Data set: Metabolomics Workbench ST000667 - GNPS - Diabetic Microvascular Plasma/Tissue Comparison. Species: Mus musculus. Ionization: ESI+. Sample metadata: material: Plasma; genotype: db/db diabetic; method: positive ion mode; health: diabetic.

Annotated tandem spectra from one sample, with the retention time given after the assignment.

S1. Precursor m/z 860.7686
- over 50%: 860.7643 [C54H102NO6+ precursor]
- 10 to 50%: 561.4855 [C36H65O4+] / 563.5010 [C36H67O4+] / 575.4999 [C37H67O4+] / 577.5146 / 587.5001 [C38H67O4+] / 589.5164 [C38H69O4+] / 601.5157 [C39H69O4+]
- up to 10%: 603.5303 / 843.7373
[M+NH4]+ of TG 51:3, C54H98O6 (rule-based lipid annotation). Sum composition; the individual chains are not resolved. It comes off at 10.4 min.

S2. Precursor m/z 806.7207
- over 50%: 806.7205 [C50H96NO6+ precursor]
- 10 to 50%: 509.4544 [C32H61O4+] / 533.4532 [C34H61O4+] / 535.4706 [C34H63O4+] / 547.4691 [C35H63O4+] / 549.4854 [C35H65O4+] / 561.4860 [C36H65O4+]
- up to 10%: 507.4386 [C32H59O4+] / 575.5021 [C37H67O4+] / 577.5201 [C37H69O4+]
triacylglycerol; TG 47:2; C50H92O6; [M+NH4]+. It comes off at 10.1 min.

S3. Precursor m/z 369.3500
- over 50%: 369.3512 [C27H45+ precursor]
- 10 to 50%: 147.1161 [C11H15+]
- up to 10%: 59.0621 / 69.0750 / 81.0748 / 119.0820 / 135.1190 / 161.1316 [C12H17+] / 175.1472 [C13H19+] / 287.2747 [C21H35+ (C6H10 lost)]
The ion is C27H45+. (p = 0.98). It comes off at 9.9 min.

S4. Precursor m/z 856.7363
- over 50%: 856.7355 [C54H98NO6+ precursor]
- 10 to 50%: 559.4690 [C36H63O4+] / 599.5013 [C39H67O4+] / 839.7079 [C54H95O6+ (NH3 lost)]
- up to 10%: 561.4821 / 573.4878 [C37H65O4+] / 575.5003 [C37H67O4+] / 583.4705 [C38H63O4+] / 597.4880 [C39H65O4+] / 601.5159 [C39H69O4+]
Level 3: TG 51:5 | C54H94O6 | [M+NH4]+. It comes off at 10.0 min.

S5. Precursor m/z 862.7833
- over 50%: 563.4995 / 577.5154 / 589.5153 / 862.7776 [C54H104NO6+ precursor]
- 10 to 50%: 565.5167 [C36H69O4+] / 575.5005 [C37H67O4+] / 591.5315 [C38H71O4+] / 603.5311 [C39H71O4+]
- up to 10%: 549.4838 / 845.7519
[M+NH4]+ of TG 51:2, C54H100O6 (rule-based lipid annotation). It comes off at 10.5 min.

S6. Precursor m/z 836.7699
- over 50%: 563.5004 [C36H67O4+] / 836.7655 [C52H102NO6+ precursor]
- 10 to 50%: 537.4860 [C34H65O4+] / 551.4994 / 577.5165 [C37H69O4+]
- up to 10%: 535.4695 [C34H63O4+] / 549.4835 / 565.5161 [C36H69O4+] / 579.5306 / 591.5302
[M+NH4]+ of TG 49:1, C52H98O6 (rule-based lipid annotation). It comes off at 10.6 min.

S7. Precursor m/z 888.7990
- over 50%: 589.5144 / 603.5306 / 888.7938 [C56H106NO6+ precursor]
- 10 to 50%: 575.5002 [C37H67O4+] / 591.5305 / 601.5157 [C39H69O4+] / 615.5308 / 871.7688
- up to 10%: 577.5154 / 617.5459
[M+NH4]+ of TG 53:3, C56H102O6 (rule-based lipid annotation). It comes off at 10.6 min.

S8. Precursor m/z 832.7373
- over 50%: 832.7327 [C52H98NO6+ precursor]
- 10 to 50%: 533.4539 [C34H61O4+] / 535.4688 / 547.4692 [C35H63O4+] / 561.4850 [C36H65O4+] / 573.4853 [C37H65O4+]
- up to 10%: 559.4677 / 575.5010 [C37H67O4+] / 587.4995 / 815.7070
triacylglycerol; TG 49:3; C52H94O6; [M+NH4]+. Sum composition; the individual chains are not resolved. It comes off at 10.1 min.

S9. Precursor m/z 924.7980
- over 50%: 577.5153 / 603.5307 / 625.5147 / 651.5303 / 907.7692 / 924.7927 [C59H106NO6+ precursor]
- 10 to 50%: 313.2550 / 339.2886 [C21H39O3+]
- up to 10%: 601.5152 / 627.5309 [C41H71O4+]
triacylglycerol; TG 56:6; C59H102O6; [M+NH4]+. It comes off at 10.4 min.

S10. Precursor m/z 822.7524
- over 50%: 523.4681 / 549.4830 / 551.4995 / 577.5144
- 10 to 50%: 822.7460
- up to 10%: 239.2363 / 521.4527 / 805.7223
Level 3: TG 48:1 | C51H96O6 | [M+NH4]+. It comes off at 10.4 min.

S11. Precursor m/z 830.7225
- over 50%: 830.7178 [C52H96NO6+ precursor]
- 10 to 50%: 533.4524 / 573.4835 / 601.5133
- up to 10%: 531.4363 / 535.4659 / 549.4868 [C35H65O4+] / 559.4690 [C36H63O4+] / 571.4702 [C37H63O4+] / 813.6916
[M+NH4]+ of TG 49:4, C52H92O6 (rule-based lipid annotation). It comes off at 9.9 min.

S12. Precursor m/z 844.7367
- over 50%: 547.4701 [C35H63O4+] / 573.4852 [C37H65O4+] / 844.7329 [C53H98NO6+ precursor]
- 10 to 50%: 545.4562 [C35H61O4+] / 549.4873 [C35H65O4+] / 571.4712 [C37H63O4+] / 575.5018 [C37H67O4+] / 599.5015 [C39H67O4+] / 827.7093 [C53H95O6+ (NH3 lost)]
- up to 10%: 809.6984 [C53H93O5+ (H2O + NH3 lost)]
triacylglycerol; TG 50:4; C53H94O6; [M+NH4]+. It comes off at 10.0 min.

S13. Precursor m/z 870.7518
- over 50%: 551.5013 [C35H67O4+] / 870.7469 [C55H100NO6+ precursor]
- 10 to 50%: 549.4847 [C35H65O4+] / 597.4848 [C39H65O4+] / 853.7226
- up to 10%: 285.2209 [C20H29O+] / 313.2736 [C19H37O3+] / 577.5154 / 599.4984 / 603.5309 [C39H71O4+]
[M+NH4]+ of TG 52:5, C55H96O6 (rule-based lipid annotation). It comes off at 10.2 min.

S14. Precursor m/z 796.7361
- over 50%: 523.4694 [C33H63O4+] / 551.5003 [C35H67O4+] / 796.7349 [C49H98NO6+ precursor]
- up to 10%: 495.4373
triacylglycerol; TG 46:0; C49H94O6; [M+NH4]+. It comes off at 10.4 min.

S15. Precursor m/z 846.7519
- over 50%: 547.4681 / 549.4840 / 573.4837 / 575.4987 / 846.7463 [C53H100NO6+ precursor]
- 10 to 50%: 601.5157 [C39H69O4+] / 829.7225
- up to 10%: 237.2207 / 263.2362 / 844.0302
[M+NH4]+ of TG 50:3, C53H96O6 (rule-based lipid annotation). It comes off at 10.2 min.

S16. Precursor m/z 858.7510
- over 50%: 858.7487 [C54H100NO6+ precursor]
- 10 to 50%: 559.4697 [C36H63O4+] / 561.4851 [C36H65O4+] / 563.5005 [C36H67O4+] / 573.4844 [C37H65O4+] / 575.4993 / 585.4842 [C38H65O4+] / 587.4995 / 599.5009 [C39H67O4+] / 841.7219
triacylglycerol; TG 51:4; C54H96O6; [M+NH4]+. It comes off at 10.2 min.

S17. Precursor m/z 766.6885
- over 50%: 766.6868 [C47H92NO6+ precursor]
- 10 to 50%: 467.4072 [C29H55O4+] / 493.4235 [C31H57O4+] / 495.4389 [C31H59O4+] / 521.4539 [C33H61O4+] / 577.5170 [C37H69O4+]
- up to 10%: 523.4675 / 549.4844 [C35H65O4+] / 749.6522
triacylglycerol; TG 44:1; C47H88O6; [M+NH4]+. It comes off at 9.9 min.

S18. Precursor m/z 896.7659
- over 50%: 597.4846 [C39H65O4+] / 599.4989 / 601.5150 / 879.7376 / 896.7617 [C57H102NO6+ precursor]
- 10 to 50%: 573.4856 [C37H65O4+] / 575.5014 [C37H67O4+] / 623.5004 [C41H67O4+] / 625.5160 [C41H69O4+] / 861.7288 [C57H97O5+ (H2O + NH3 lost)]
[M+NH4]+ of TG 54:6, C57H98O6 (rule-based lipid annotation). It comes off at 10.1 min.

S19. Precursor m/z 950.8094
- over 50%: 950.8094 [C61H108NO6+ precursor]
- 10 to 50%: 603.5319 [C39H71O4+] / 651.5316 [C43H71O4+] / 933.7859 [C61H105O6+ (NH3 lost)]
- up to 10%: 313.2513 [C22H33O+] / 339.2892 [C21H39O3+] / 577.5115 / 601.5159 [C39H69O4+] / 653.5458 / 677.5473 [C45H73O4+]
Lipid: TG 58:7 (C61H104O6, [M+NH4]+). It comes off at 10.5 min.

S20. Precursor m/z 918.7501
- over 50%: 599.4999 [C39H67O4+] / 918.7461 [C59H100NO6+ precursor]
- 10 to 50%: 597.4838 / 621.4837 / 901.7220
- up to 10%: 267.2091 [C20H27+] / 285.2198 [C20H29O+] / 337.2729 [C21H37O3+] / 619.5244 / 623.5001 [C41H67O4+]
triacylglycerol; TG 56:9; C59H96O6; [M+NH4]+. Only the total of carbons and double bonds is known. It comes off at 9.8 min.

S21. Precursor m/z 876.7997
- over 50%: 577.5144 / 603.5298
- 10 to 50%: 575.5010 [C37H67O4+] / 859.7704 [C55H103O6+ (NH3 lost)] / 876.7934 [C55H106NO6+ precursor]
- up to 10%: 265.2524 [C18H33O+] / 579.0894 / 579.2775 / 579.5258 / 605.5398
Lipid: TG 52:2 (C55H102O6, [M+NH4]+). It comes off at 10.6 min.

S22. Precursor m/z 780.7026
- over 50%: 780.7019 [C48H94NO6+ precursor]
- 10 to 50%: 507.4407 [C32H59O4+] / 509.4507 / 521.4539 [C33H61O4+] / 523.4728 [C33H63O4+] / 535.4691 [C34H63O4+]
- up to 10%: 481.4247 [C30H57O4+] / 537.4899 [C34H65O4+] / 549.4834 / 551.5043 [C35H67O4+]
Level 3: TG 45:1 | C48H90O6 | [M+NH4]+. It comes off at 10.0 min.

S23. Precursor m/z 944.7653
- over 50%: 944.7646 [C61H102NO6+ precursor]
- 10 to 50%: 599.5019 [C39H67O4+] / 623.4994
- up to 10%: 203.1803 [C15H23+] / 313.2753 [C19H37O3+] / 601.5143 / 625.5187 [C41H69O4+] / 671.5002 [C45H67O4+] / 925.7181 / 927.7416 [C61H99O6+ (NH3 lost)]
Lipid: TG 58:10 (C61H98O6, [M+NH4]+). It comes off at 10.1 min.

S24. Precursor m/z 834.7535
- over 50%: 561.4846 [C36H65O4+] / 834.7481 [C52H100NO6+ precursor]
- 10 to 50%: 535.4694 [C34H63O4+] / 537.4846 [C34H65O4+] / 549.4842 / 563.5006 [C36H67O4+] / 575.5001 [C37H67O4+]
- up to 10%: 547.4685 / 577.5160 [C37H69O4+] / 589.5154 [C38H69O4+]
Lipid: TG 49:2 (C52H96O6, [M+NH4]+). It comes off at 10.3 min.

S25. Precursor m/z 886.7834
- over 50%: 886.7805 [C56H104NO6+ precursor]
- 10 to 50%: 587.5010 [C38H67O4+] / 589.5166 [C38H69O4+] / 599.5017 [C39H67O4+] / 601.5115
- up to 10%: 575.4953 / 577.5115 / 603.5276 / 613.5134 / 869.7537
[M+NH4]+ of TG 53:4, C56H100O6 (rule-based lipid annotation). It comes off at 10.4 min.

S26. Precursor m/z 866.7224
- over 50%: 866.7166 [C55H96NO6+ precursor]
- 10 to 50%: 569.4529 [C37H61O4+] / 573.4825 / 595.4672 / 849.6914 [C55H93O6+ (NH3 lost)]
- up to 10%: 547.4685 / 567.4371 / 571.4680 / 599.5007 [C39H67O4+] / 601.5136
Level 3: TG 52:7 | C55H92O6 | [M+NH4]+. It comes off at 9.7 min.

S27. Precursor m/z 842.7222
- over 50%: 842.7170 [C53H96NO6+ precursor]
- 10 to 50%: 523.4691 [C33H63O4+] / 569.4536 [C37H61O4+] / 575.5002 [C37H67O4+] / 577.5150
- up to 10%: 285.2286 / 543.4383 [C35H59O4+] / 545.4526 / 597.4849 [C39H65O4+] / 825.6914
Level 3: TG 50:5 | C53H92O6 | [M+NH4]+. It comes off at 10.0 min.

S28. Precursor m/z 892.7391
- over 50%: 573.4844 [C37H65O4+] / 892.7300 [C57H98NO6+ precursor]
- 10 to 50%: 595.4681 / 621.4835 / 875.7076 [C57H95O6+ (NH3 lost)]
- up to 10%: 285.2198 [C20H29O+] / 311.2573 [C19H35O3+] / 337.2727 [C21H37O3+] / 571.4683 / 597.4833
Level 3: TG 54:8 | C57H94O6 | [M+NH4]+. It comes off at 9.8 min.

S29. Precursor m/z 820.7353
- over 50%: 547.4693 [C35H63O4+] / 549.4842 / 820.7312 [C51H98NO6+ precursor]
- 10 to 50%: 521.4540 [C33H61O4+] / 575.5002 [C37H67O4+]
- up to 10%: 523.4680 / 577.5148 / 603.5280 / 803.7062
triacylglycerol; TG 48:2; C51H94O6; [M+NH4]+. It comes off at 10.1 min.

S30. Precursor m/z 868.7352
- over 50%: 868.7324 [C55H98NO6+ precursor]
- 10 to 50%: 569.4539 [C37H61O4+] / 571.4705 [C37H63O4+] / 573.4855 [C37H65O4+] / 575.5006 [C37H67O4+] / 595.4697 [C39H63O4+] / 597.4853 [C39H65O4+] / 851.7074 [C55H95O6+ (NH3 lost)]
- up to 10%: 599.4996 / 601.5148
Lipid: TG 52:6 (C55H94O6, [M+NH4]+). It comes off at 9.9 min.
